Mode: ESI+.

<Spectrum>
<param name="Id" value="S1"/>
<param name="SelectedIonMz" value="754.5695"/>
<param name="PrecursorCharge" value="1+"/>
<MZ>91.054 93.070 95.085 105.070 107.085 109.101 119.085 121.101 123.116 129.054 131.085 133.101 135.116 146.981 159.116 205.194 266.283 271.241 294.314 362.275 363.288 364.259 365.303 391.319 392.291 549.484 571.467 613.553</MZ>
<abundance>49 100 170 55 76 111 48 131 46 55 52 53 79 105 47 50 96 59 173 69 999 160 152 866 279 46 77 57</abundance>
<annotation>"C7H7+" "C7H9+" "C7H11+" "C8H9+" "C8H11+" "C8H13+" "C9H11+" "C9H13+" "C9H15+" "C6H9O3+" "C10H11+" "C10H13+" "C10H15+" "" "C12H15+" "C15H25+" "C18H36N+" "C20H31+" "C20H40N+" "" "C23H39O3+" "C18H39NO4P+" "C23H41O3+" "C25H43O3+" "C20H43NO4P+" "C35H65O4+" "" "C41H73O3+ (C2H8NO4P lost)"</annotation>
</Spectrum>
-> Lipid PE O-38:4 (C43H80NO7P, [M+H]+); chains and positions are not fixed. Observed at 58.2 min.

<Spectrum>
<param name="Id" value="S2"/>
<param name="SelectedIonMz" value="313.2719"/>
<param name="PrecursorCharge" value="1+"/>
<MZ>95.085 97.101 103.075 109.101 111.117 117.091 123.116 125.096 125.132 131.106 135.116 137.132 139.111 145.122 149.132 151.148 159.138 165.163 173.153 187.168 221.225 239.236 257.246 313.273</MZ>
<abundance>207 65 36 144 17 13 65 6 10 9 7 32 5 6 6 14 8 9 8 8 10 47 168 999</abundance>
<annotation>"C7H11+" "C7H13+" "C5H11O2+" "C8H13+" "C8H15+" "C6H13O2+ (C13H24O lost)" "C9H15+ (C10H22O3 lost)" "" "C9H17+ (C10H20O3 lost)" "C7H15O2+ (C12H22O lost)" "" "C10H17+ (C9H20O3 lost)" "" "" "" "C11H19+ (C8H18O3 lost)" "" "C12H21+ (C7H16O3 lost)" "" "" "C16H29+ (C3H8O3 lost)" "C16H31O+ (C3H6O2 lost)" "C16H33O2+ (C3H4O lost)" "C19H37O3+ precursor"</annotation>
</Spectrum>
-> The ion is C19H37O3+. Class: Glycerolipids. Observed at 58.3 min.

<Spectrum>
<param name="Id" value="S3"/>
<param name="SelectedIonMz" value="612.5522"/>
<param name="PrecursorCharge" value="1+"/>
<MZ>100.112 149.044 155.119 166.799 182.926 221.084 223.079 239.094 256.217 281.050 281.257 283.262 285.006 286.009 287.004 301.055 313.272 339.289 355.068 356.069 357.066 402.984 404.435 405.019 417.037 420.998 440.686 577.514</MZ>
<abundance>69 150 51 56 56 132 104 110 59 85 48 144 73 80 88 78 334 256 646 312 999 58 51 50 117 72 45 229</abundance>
<annotation>"C6H14N+" "C5H9O5+" "" "" "" "" "" "" "" "" "" "C18H35O2+" "" "" "" "" "C19H37O3+" "C21H39O3+" "" "" "" "" "" "" "" "" "" ""</annotation>
</Spectrum>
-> [M+NH4]+ of DG 16:0_18:1, C37H70O5 (rule-based lipid annotation). Chain lengths come from the fragments; sn-positions and double-bond positions are open. Observed at 58.4 min.

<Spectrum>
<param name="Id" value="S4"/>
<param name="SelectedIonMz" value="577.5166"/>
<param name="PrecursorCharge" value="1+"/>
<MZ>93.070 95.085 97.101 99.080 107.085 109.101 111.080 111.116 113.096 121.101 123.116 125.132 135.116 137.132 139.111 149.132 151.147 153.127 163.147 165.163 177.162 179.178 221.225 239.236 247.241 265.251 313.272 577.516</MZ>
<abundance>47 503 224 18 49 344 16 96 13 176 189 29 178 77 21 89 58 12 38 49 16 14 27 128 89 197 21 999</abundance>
<annotation>"C7H9+" "C7H11+" "C7H13+" "" "C8H11+" "C8H13+" "" "C8H15+" "" "C9H13+" "C9H15+" "C9H17+" "C10H15+" "C10H17+" "C9H15O+" "C11H17+" "C11H19+" "" "C12H19+" "C12H21+" "" "" "C16H29+" "C16H31O+" "C18H31+" "C18H33O+" "C19H37O3+" "C37H69O4+ precursor"</annotation>
</Spectrum>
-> The ion is C37H69O4+. Class: Glycerolipids. Observed at 58.5 min.

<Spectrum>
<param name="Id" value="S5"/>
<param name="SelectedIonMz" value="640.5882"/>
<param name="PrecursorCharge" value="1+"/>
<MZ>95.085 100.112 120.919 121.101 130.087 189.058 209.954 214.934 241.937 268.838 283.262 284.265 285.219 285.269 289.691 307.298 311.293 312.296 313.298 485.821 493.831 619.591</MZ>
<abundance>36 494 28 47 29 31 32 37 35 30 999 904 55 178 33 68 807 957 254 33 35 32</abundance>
<annotation>"" "" "" "C9H13+" "" "" "" "" "" "" "C18H35O2+" "" "" "" "" "C21H39O+" "C20H39O2+" "" "" "" "" ""</annotation>
</Spectrum>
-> The ion is C39H78NO5+. Observed at 58.6 min.

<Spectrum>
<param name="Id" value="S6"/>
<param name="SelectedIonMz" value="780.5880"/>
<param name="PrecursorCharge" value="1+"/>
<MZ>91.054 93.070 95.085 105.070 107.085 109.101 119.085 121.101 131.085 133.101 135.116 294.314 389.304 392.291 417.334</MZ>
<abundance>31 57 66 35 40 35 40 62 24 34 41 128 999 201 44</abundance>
<annotation>"" "C7H9+" "C7H11+" "" "" "" "" "C9H13+" "" "" "C10H15+" "C20H40N+" "C25H41O3+" "C20H43NO4P+" "C27H45O3+"</annotation>
</Spectrum>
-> The ion is C45H83NO7P+. Class: Glycerophospholipids. Observed at 58.7 min.

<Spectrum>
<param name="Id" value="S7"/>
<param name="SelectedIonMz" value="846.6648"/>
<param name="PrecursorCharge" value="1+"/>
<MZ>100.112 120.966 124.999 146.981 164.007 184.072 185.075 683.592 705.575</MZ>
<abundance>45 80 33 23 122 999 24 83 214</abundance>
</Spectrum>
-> Unassigned. Observed at 58.7 min.

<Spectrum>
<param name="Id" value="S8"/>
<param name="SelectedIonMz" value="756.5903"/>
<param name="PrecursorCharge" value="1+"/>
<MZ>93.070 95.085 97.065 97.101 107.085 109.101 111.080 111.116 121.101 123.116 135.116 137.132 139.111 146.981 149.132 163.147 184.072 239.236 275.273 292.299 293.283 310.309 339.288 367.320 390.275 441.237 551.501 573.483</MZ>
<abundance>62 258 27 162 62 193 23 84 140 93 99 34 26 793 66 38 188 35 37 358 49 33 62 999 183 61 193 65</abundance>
<annotation>"C7H9+" "C7H11+" "" "C7H13+" "C8H11+" "C8H13+" "" "C8H15+" "C9H13+" "C9H15+" "C10H15+" "" "" "" "C11H17+" "" "C5H15NO4P+" "" "" "C20H38N+" "C20H37O+" "" "C21H39O3+" "C23H43O3+" "C20H41NO4P+" "" "C35H67O4+" "C37H65O4+ (C6H18NO3P lost)"</annotation>
</Spectrum>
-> The ion is C43H83NO7P+. Class: Glycerophospholipids. Observed at 58.8 min.

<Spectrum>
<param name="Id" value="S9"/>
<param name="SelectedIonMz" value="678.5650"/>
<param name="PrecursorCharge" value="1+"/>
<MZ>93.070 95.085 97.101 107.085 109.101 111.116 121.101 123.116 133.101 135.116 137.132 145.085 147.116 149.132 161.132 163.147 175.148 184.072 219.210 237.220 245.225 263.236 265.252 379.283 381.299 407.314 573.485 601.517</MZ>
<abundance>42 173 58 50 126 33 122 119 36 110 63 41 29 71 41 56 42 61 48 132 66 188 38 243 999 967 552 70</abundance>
<annotation>"C7H9+" "C7H11+" "C7H13+" "C8H11+" "C8H13+" "" "C9H13+" "C9H15+" "" "C10H15+" "C10H17+" "C7H13O3+" "" "C11H17+" "C12H17+" "C12H19+" "C13H19+" "" "C16H27+" "C16H29O+" "C18H29+" "C18H31O+" "" "C23H39O4+" "C23H41O4+" "C25H43O4+" "C37H65O4+ (C4H11NO2 lost)" "C39H69O4+ (C2H7NO2 lost)"</annotation>
</Spectrum>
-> C41H76NO6+; most likely C41H72O6 as [M+NH4]+. No structure assigned. Observed at 58.8 min.

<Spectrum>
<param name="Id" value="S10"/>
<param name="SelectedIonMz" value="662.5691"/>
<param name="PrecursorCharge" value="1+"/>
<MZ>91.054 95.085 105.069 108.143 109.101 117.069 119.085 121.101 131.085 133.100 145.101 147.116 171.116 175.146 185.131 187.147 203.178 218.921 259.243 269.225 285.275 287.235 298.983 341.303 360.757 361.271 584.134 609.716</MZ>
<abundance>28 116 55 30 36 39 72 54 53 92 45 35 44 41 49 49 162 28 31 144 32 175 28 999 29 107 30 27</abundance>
<annotation>"" "C7H11+" "C8H9+" "" "" "" "C9H11+" "C9H13+" "C10H11+" "C10H13+" "C11H13+" "" "C13H15+" "" "C14H17+" "C14H19+" "C15H23+" "" "" "C20H29+" "" "C20H31O+" "" "C21H41O3+" "" "C23H37O3+" "" ""</annotation>
</Spectrum>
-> C41H76NO5+; most likely C41H72O5 as [M+NH4]+. No structure assigned. Class: Glycerolipids. Observed at 58.8 min.

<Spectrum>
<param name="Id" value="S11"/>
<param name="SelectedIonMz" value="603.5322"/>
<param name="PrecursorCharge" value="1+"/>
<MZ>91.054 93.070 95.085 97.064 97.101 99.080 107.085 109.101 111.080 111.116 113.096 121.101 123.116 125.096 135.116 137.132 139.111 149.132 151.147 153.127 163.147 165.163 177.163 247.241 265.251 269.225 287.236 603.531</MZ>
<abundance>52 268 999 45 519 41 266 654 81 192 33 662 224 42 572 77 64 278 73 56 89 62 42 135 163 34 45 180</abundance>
<annotation>"C7H7+" "C7H9+" "C7H11+" "C6H9O+" "C7H13+" "C6H11O+" "C8H11+" "C8H13+" "C7H11O+" "C8H15+" "" "C9H13+" "C9H15+" "C8H13O+" "C10H15+" "C10H17+" "C9H15O+" "C11H17+" "C11H19+" "C10H17O+" "C12H19+" "C12H21+" "C13H21+" "C18H31+" "C18H33O+" "" "C20H31O+" "C39H71O4+ precursor"</annotation>
</Spectrum>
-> C39H71O4+; most likely C39H72O5 as [M+H-H2O]+. No structure assigned. Class: Glycerolipids. Observed at 58.8 min.

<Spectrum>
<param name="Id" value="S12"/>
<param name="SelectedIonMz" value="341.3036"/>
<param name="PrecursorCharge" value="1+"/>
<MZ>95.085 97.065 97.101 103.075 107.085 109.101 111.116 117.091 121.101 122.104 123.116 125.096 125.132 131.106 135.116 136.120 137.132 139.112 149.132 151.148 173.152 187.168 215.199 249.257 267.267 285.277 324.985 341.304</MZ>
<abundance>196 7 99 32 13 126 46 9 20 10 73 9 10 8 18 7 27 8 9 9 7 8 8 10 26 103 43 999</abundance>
<annotation>"C7H11+" "" "C7H13+" "C5H11O2+" "C8H11+" "C8H13+" "C8H15+" "C6H13O2+" "C9H13+" "" "C9H15+" "C8H13O+" "C9H17+" "C7H15O2+" "C10H15+" "" "C10H17+" "C9H15O+" "C11H17+ (C10H24O3 lost)" "C11H19+ (C10H22O3 lost)" "" "C11H23O2+ (C10H18O lost)" "" "C18H33+ (C3H8O3 lost)" "C18H35O+ (C3H6O2 lost)" "C18H37O2+ (C3H4O lost)" "" "C21H41O3+ precursor"</annotation>
</Spectrum>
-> The ion is C21H41O3+. Class: Glycerolipids. May be an in-source fragment. Observed at 59.0 min.

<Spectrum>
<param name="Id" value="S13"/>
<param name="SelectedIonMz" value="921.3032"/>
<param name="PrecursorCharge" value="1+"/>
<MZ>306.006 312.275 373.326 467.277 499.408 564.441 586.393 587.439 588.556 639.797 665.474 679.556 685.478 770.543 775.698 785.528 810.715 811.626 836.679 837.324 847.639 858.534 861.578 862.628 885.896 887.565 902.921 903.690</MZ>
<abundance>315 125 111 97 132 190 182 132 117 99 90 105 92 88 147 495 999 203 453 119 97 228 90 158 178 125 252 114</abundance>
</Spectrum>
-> Unknown. Observed at 59.1 min.

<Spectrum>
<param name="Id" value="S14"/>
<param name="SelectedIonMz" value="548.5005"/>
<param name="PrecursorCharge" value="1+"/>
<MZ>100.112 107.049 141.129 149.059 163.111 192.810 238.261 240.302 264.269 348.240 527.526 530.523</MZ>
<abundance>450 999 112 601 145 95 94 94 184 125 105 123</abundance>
<annotation>"" "C7H7O+" "" "C9H9O2+" "C11H15O+" "" "" "" "C18H34N+" "" "" ""</annotation>
</Spectrum>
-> The ion is C35H66NO3+. Observed at 59.3 min.

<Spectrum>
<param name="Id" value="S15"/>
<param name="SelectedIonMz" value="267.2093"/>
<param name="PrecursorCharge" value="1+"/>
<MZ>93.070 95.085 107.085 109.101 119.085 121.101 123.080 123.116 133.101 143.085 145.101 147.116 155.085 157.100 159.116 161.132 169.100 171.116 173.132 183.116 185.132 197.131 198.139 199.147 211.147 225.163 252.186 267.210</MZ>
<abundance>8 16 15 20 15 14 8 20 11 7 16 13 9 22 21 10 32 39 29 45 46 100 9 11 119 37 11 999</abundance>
<annotation>"C7H9+ (C13H18 lost)" "C7H11+ (C13H16 lost)" "C8H11+ (C12H16 lost)" "C8H13+ (C12H14 lost)" "C9H11+ (C11H16 lost)" "C9H13+ (C11H14 lost)" "" "C9H15+ (C11H12 lost)" "C10H13+ (C10H14 lost)" "C11H11+ (C9H16 lost)" "C11H13+ (C9H14 lost)" "C11H15+ (C9H12 lost)" "C12H11+ (C8H16 lost)" "C12H13+ (C8H14 lost)" "C12H15+ (C8H12 lost)" "C12H17+ (C8H10 lost)" "C13H13+ (C7H14 lost)" "C13H15+ (C7H12 lost)" "C13H17+ (C7H10 lost)" "C14H15+ (C6H12 lost)" "C14H17+ (C6H10 lost)" "C15H17+ (C5H10 lost)" "" "C15H19+ (C5H8 lost)" "C16H19+ (C4H8 lost)" "C17H21+ (C3H6 lost)" "" "C20H27+ precursor"</annotation>
</Spectrum>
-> The ion is C20H27+. Observed at 59.6 min.

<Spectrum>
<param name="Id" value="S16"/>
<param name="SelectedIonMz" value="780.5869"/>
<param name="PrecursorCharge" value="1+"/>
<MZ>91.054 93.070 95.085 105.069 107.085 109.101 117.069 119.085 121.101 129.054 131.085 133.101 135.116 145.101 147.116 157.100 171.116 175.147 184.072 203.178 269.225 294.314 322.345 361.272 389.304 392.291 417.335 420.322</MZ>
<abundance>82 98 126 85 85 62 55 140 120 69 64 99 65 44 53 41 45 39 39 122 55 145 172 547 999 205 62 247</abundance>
<annotation>"C7H7+" "C7H9+" "C7H11+" "C8H9+" "C8H11+" "C8H13+" "C9H9+" "C9H11+" "C9H13+" "C6H9O3+" "C10H11+" "C10H13+" "C10H15+" "C11H13+" "C11H15+" "C12H13+" "C13H15+" "" "" "C15H23+" "C20H29+" "C20H40N+" "C22H44N+" "C23H37O3+" "C25H41O3+" "C20H43NO4P+" "C27H45O3+" "C22H47NO4P+"</annotation>
</Spectrum>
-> The ion is C45H83NO7P+. Class: Glycerophospholipids. Observed at 59.7 min.

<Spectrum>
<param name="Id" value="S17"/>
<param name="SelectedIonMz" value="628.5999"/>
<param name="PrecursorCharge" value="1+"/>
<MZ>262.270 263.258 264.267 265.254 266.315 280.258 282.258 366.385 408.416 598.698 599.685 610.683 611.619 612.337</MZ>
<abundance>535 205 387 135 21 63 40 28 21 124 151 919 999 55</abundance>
<annotation>"" "" "C18H34N+" "" "" "" "" "" "" "" "" "" "" ""</annotation>
</Spectrum>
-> Lipid: Cer 18:1;O2/24:2 (C42H79NO3, [M+H-H2O]+). Double-bond positions are not determined. Observed at 59.8 min.

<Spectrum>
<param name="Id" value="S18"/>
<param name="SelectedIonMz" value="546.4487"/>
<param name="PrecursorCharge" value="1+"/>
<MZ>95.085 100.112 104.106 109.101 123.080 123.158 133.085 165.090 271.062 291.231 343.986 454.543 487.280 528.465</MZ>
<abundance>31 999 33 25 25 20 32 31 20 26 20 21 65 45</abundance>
<annotation>"" "C6H14N+" "" "" "" "" "" "" "" "" "" "" "" ""</annotation>
</Spectrum>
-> The ion is C34H60NO4+. Observed at 60.3 min.

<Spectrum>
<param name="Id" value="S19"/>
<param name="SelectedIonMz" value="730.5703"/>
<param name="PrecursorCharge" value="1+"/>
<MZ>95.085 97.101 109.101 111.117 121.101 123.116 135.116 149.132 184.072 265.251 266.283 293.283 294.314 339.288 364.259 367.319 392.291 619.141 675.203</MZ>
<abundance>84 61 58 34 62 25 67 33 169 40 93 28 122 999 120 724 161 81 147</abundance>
<annotation>"C7H11+" "C7H13+" "C8H13+" "" "C9H13+" "" "C10H15+" "" "C5H15NO4P+" "C18H33O+" "C18H36N+" "" "C20H40N+" "C21H39O3+" "C18H39NO4P+" "C23H43O3+" "C20H43NO4P+" "" ""</annotation>
</Spectrum>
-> The ion is C41H81NO7P+. Class: Glycerophospholipids. Observed at 60.5 min.

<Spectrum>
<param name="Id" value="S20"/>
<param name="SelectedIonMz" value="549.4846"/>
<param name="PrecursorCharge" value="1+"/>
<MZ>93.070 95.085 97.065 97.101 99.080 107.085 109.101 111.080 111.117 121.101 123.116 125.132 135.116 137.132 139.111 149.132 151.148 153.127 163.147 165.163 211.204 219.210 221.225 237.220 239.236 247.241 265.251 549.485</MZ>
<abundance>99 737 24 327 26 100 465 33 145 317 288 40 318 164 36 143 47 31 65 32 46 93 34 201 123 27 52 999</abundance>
<annotation>"C7H9+" "C7H11+" "" "C7H13+" "" "C8H11+" "C8H13+" "C7H11O+" "C8H15+" "C9H13+" "C9H15+" "C9H17+" "C10H15+" "C10H17+" "C9H15O+" "C11H17+" "C11H19+" "C10H17O+" "C12H19+" "C12H21+" "C14H27O+" "C16H27+" "C16H29+" "C16H29O+" "C16H31O+" "" "C18H33O+" "C35H65O4+ precursor"</annotation>
</Spectrum>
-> The ion is C35H65O4+. Class: Glycerolipids. Observed at 60.9 min.

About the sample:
Source: Mus musculus
Acquired on: LTQ Orbitrap Velos Pro
This injection: method: lipidomics LC-MS/MS positive mode, LTQ Orbitrap Velos Pro; material: lung; time: 2 days
Data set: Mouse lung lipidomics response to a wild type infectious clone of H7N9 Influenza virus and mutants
Tags: omics, lipidomics, H7N9
